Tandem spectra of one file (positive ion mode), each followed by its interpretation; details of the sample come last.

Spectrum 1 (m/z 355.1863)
strong (>30%): 355.1881 [C20H28NaO4+ precursor] 337.1768 [C20H26NaO3+ loss of H2O]
medium (5-30%): 308.8985 217.0496 213.1644 [C16H21+] 199.0389 86.0964
weak (<5%): 258.8640 241.1954 227.1801 145.1017 [C11H13+] 107.0854 105.0703 95.0857 [C7H11+]
Call: Likely formula C20H28O4 ([M+Na]+, ion C20H28NaO4+). RT = 5.3 min

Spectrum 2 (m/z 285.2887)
strong (>30%): 285.2896 [C17H37N2O+ precursor] 268.2631 [C17H34NO+ loss of NH3] 86.0964 [C5H12N+]
medium (5-30%): 240.2318 [C15H30NO+ loss of C2H7N] 183.1741 [C12H23O+] 103.1229 [C5H15N2+]
weak (<5%): 149.0121 109.1012 95.0855 69.0699
Call: Likely formula C17H36N2O ([M+H]+, ion C17H37N2O+). RT = 5.3 min

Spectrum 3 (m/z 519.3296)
strong (>30%): 419.2943 [C29H39O2+] 231.1381 [C15H19O2+] 205.1590 [C14H21O+] 187.1481 [C14H19+]
medium (5-30%): 219.1366 213.1645 [C16H21+] 212.0754 189.1640 [C14H21+] 185.1330 [C14H17+] 177.1646 [C13H21+] 173.1328 [C13H17+] 159.1174 [C12H15+] 109.1011 [C8H13+] 101.1094 88.9533
Call: Likely formula C30H46O7 ([M+H]+, ion C30H47O7+). Class: Prenol lipids. RT = 5.3 min

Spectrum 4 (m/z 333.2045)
strong (>30%): 333.2050 [C20H29O4+ precursor] 315.1951 [C20H27O3+ loss of H2O] 287.2002 [C19H27O2+ loss of CH2O2] 269.1894 [C19H25O+ loss of CH2O2 + H2O] 147.0804 [C10H11O+]
medium (5-30%): 241.1950 [C18H25+ loss of C2H4O4] 227.1432 163.1115 [C11H15O+] 159.1167 [C12H15+] 145.1013 [C11H13+] 135.1170 [C10H15+] 123.1170 [C9H15+] 121.1009 [C9H13+] 109.1010 [C8H13+] 107.0855 [C8H11+] 95.0855
weak (<5%): 315.1618 297.1490 259.2056 251.1787 [C19H23+ loss of CH6O4] 211.2058 199.1466 187.1105 185.1325 [C14H17+] 173.1332 [C13H17+] 171.1172 [C13H15+] 125.0958 81.0699
Call: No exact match. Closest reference: a known compound, C=CC1(C)CC(O)C2(CCC3C(C)(C(=O)O)CCCC3(C)C2=O)C1 ([M+H]+ 335.2217), shifted by -2.0157 (-H2). That gives C20H28O4 ([M+H]+). The link is tentative. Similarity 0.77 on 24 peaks. RT = 5.3 min

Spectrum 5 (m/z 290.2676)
strong (>30%): 290.2686 [C16H36NO3+ precursor] 242.2476 [C15H32NO+ loss of CH4O2]
medium (5-30%): 122.0811 [C4H12NO3+] 74.0600 [C3H8NO+]
weak (<5%): 272.2584 [C16H34NO2+ loss of H2O] 177.0071 149.0122 121.1010 118.0863 [C5H12NO2+] 88.0758 [C4H10NO+] 86.0599 85.1013 71.0855 [C5H11+] 60.0447 58.0654 [C3H8N+] 57.0702 [C4H9+] 56.0498 [C3H6N+]
Call: Likely formula C16H35NO3 ([M+H]+, ion C16H36NO3+). RT = 5.3 min.
Chance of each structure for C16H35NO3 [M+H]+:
- N,N-bis(2-hydroxyethyl)dodecan-1-amine oxide, CCCCCCCCCCCC[N+]([O-])(CCO)CCO: 49%
- something else: 51%

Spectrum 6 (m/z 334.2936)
strong (>30%): 334.2946 [C18H40NO4+ precursor]
medium (5-30%): 286.2736 [C17H36NO2+ loss of CH4O2] 242.2475 [C15H32NO+ loss of C3H8O3] 166.1073 [C6H16NO4+]
weak (<5%): 316.2843 [C18H38NO3+ loss of H2O] 316.1988 315.1950 287.2011 269.1899 254.2480 246.2417 228.2321 162.1123 [C7H16NO3+] 147.0804 132.1022 118.0863 104.0705 [C4H10NO2+] 100.0756 89.0596 88.0757 [C4H10NO+] 86.0600 [C4H8NO+] 74.0600 [C3H8NO+] 71.0856 58.0654 [C3H8N+] 57.0702 56.0498
Call: The ion is C18H40NO4+. Class: Organonitrogen compounds. RT = 5.4 min

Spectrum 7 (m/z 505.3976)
strong (>30%): 505.3998 [C30H53N2O4+ precursor] 487.3891 [C30H51N2O3+ loss of H2O] 84.0808 [C5H10N+]
medium (5-30%): 442.3678 [C29H48NO2+ loss of CH5NO2] 424.3575 [C29H46NO+ loss of CH7NO3] 341.2843 [C24H37O+] 147.1128 [C6H15N2O2+] 130.0859 [C6H12NO2+]
weak (<5%): 323.2727 129.1021 [C6H13N2O+]
Call: Likely formula C30H52N2O4 ([M+H]+, ion C30H53N2O4+). RT = 5.4 min.
Chance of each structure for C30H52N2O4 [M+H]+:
- N-epsilon-Lithocholyllysine, CC(CCC(=O)NCCCCC(N)C(=O)O)C1CCC2C3CCC4CC(O)CCC4(C)C3CCC12C: 19%
- CC(CCC(=O)NC(CCCCN)C(=O)O)C1CCC2C3CCC4CC(O)CCC4(C)C3CCC12C (in silico): 7%
- something else: 74%

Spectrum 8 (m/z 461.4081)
strong (>30%): 461.4096 [C29H53N2O2+ precursor]
medium (5-30%): 443.4001 [C29H51N2O+ loss of H2O] 86.0963 [C5H12N+]
weak (<5%): 250.1323 149.0960 [C10H13O+] 103.1226 [C5H15N2+] 77.9410
Call: Likely formula C29H52N2O2 ([M+H]+, ion C29H53N2O2+). Class: Steroids and steroid derivatives. RT = 5.5 min.
Chance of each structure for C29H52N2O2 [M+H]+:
- CC(CCC(=O)NCCCCCN)C1CCC2C3C(O)CC4CCCCC4(C)C3CCC12C (in silico): 14%
- CC(CCC(=O)NCCCN(C)C)C1CCC2C3CCC4CC(O)CCC4(C)C3CCC12C: 5%
- CC(CCC(=O)NCCCCCN)C1CCC2C3CCC4CC(O)CCC4(C)C3CCC12C (in silico): 3%
- something else: 78%

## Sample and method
Species: Mandrillus sphinx
Mass spectrometer: Q Exactive
Preparation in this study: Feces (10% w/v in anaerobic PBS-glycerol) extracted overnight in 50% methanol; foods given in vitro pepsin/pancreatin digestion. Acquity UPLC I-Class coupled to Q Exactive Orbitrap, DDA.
Method: LC-MS/MS, Q Exactive, DDA
Extract: 50% methanol
Material: feces
Title: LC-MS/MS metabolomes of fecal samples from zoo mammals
